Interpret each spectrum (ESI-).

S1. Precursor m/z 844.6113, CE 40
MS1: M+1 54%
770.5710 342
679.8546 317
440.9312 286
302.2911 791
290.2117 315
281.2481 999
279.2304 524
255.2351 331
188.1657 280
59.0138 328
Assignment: Lipid: PC 18:1_18:1 (C44H84NO8P, [M+CH3COO]-). Chain lengths come from the fragments; sn-positions and double-bond positions are open. Retention 832 s.

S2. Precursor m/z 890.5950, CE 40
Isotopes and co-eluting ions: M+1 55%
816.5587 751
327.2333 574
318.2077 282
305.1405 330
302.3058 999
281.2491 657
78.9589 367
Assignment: phosphatidylcholine; PC 18:1_22:6; C48H82NO8P; [M+CH3COO]-. Retention 842 s.

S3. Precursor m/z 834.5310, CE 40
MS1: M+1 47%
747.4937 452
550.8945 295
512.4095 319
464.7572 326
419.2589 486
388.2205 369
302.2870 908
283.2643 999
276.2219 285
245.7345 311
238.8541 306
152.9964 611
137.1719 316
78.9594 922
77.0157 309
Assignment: Ion C46H77NO10P-, likely [M-H]- of C46H78NO10P; structure open. Likely class: Glycerophospholipids. Confidence 0.94. Retention 855 s.

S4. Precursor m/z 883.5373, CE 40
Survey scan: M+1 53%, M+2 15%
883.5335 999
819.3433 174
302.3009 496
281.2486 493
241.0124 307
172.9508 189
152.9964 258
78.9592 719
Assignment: Ion C47H80O13P-, likely [M-H]- of C47H81O13P; structure open. Confidence 0.91. Retention 855 s.

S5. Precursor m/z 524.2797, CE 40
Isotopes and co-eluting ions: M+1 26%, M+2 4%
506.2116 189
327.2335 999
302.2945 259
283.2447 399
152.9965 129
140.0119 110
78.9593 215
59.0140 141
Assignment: lysophosphatidylethanolamine; LPE 22:6; C27H44NO7P; [M-H]-. Retention 858 s.

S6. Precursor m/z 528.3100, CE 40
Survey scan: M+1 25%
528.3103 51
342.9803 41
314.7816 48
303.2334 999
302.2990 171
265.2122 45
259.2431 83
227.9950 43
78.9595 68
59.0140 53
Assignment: Composition C27H47NO7P-; not identified further. Confidence 1.00. Retention 864 s.

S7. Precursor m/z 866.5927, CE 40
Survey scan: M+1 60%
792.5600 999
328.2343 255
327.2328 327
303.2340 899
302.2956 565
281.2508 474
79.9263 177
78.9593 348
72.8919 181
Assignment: [M+CH3COO]- of PC 18:1_20:4, C46H82NO8P (rule-based lipid annotation). Chain lengths come from the fragments; sn-positions and double-bond positions are open. Retention 866 s.

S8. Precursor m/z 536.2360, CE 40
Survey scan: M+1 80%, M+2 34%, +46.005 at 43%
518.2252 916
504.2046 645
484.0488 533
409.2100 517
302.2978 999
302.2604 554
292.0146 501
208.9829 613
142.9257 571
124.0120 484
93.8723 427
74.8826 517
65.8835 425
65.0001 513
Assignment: Unassigned. Retention 867 s.

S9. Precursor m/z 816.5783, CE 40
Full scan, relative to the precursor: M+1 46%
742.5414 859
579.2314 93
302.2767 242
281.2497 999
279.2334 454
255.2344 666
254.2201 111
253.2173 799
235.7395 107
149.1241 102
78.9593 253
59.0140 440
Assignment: [M+CH3COO]- of PC 34:2, C42H80NO8P (rule-based lipid annotation). Sum composition; the individual chains are not resolved. Retention 871 s.

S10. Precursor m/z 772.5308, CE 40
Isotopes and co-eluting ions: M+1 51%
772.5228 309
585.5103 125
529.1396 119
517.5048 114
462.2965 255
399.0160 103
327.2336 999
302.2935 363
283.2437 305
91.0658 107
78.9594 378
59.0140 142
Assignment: Ion C45H75NO7P-, likely [M-H]- of C45H76NO7P; structure open. Likely class: Glycerophospholipids. Confidence 0.94. Retention 871 s.

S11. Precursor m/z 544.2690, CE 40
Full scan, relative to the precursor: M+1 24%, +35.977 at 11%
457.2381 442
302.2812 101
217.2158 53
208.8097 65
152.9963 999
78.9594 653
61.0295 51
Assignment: [M-H]- of LPS 20:4, C26H44NO9P. Confidence 0.94. Retention 872 s.

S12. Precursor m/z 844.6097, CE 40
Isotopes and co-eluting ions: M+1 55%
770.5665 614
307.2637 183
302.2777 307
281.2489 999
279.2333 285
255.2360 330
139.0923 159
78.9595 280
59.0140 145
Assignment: Composition C46H87NO10P-; not identified further. Likely class: Glycerophospholipids. Confidence 0.98. Retention 874 s.

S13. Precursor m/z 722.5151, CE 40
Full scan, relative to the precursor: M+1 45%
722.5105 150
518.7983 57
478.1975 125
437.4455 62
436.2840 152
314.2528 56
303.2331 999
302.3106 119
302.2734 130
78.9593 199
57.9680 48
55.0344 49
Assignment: Ion C41H73NO7P-, likely [M-H]- of C41H74NO7P; structure open. Likely class: Glycerophospholipids. Confidence 0.93. Retention 875 s.

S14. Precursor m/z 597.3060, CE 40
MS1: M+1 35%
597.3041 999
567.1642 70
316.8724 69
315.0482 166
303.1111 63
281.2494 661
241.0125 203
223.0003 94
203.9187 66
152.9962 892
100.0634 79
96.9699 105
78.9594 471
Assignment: Fragments are those of a lysophosphatidylinositol. Mass fits LPI 18:1, C27H51O12P, as [M-H]-. The chain is known only by its carbons and double bonds. Retention 881 s.

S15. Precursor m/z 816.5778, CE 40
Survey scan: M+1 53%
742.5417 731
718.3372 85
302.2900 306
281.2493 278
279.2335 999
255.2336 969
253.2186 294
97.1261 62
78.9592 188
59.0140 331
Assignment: PC 16:0_18:2, C42H80NO8P, [M+CH3COO]-; phosphatidylcholine by its class-specific fragments. Retention 882 s.

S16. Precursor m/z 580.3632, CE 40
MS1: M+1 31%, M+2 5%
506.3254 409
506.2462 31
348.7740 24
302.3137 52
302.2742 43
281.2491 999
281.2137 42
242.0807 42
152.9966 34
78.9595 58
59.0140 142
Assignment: Composition C28H55NO9P-; not identified further. Likely class: Glycerophospholipids. Confidence 1.00. Retention 884 s.

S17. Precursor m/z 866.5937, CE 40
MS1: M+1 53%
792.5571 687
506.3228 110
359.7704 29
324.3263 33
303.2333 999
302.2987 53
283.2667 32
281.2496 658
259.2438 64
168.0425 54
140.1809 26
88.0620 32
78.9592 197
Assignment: PC 18:1_20:4, C46H82NO8P, [M+CH3COO]-; phosphatidylcholine by its class-specific fragments. Double-bond positions are not determined. Retention 887 s.

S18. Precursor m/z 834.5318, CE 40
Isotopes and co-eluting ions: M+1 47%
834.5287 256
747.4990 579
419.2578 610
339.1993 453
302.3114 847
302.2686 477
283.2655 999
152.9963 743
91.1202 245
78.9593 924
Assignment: Ion C46H77NO10P-, likely [M-H]- of C46H78NO10P; structure open. Likely class: Glycerophospholipids. Confidence 0.92. Retention 888 s.

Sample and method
MS platform: Thermo Q Exactive HF hybrid Orbitrap
Run type: pooled QC
This injection: material: Brain cortex; chromatography: Reversed phase; Thermo Hypersil GOLD aQ (100 x 2.1mm,1.9um)
Data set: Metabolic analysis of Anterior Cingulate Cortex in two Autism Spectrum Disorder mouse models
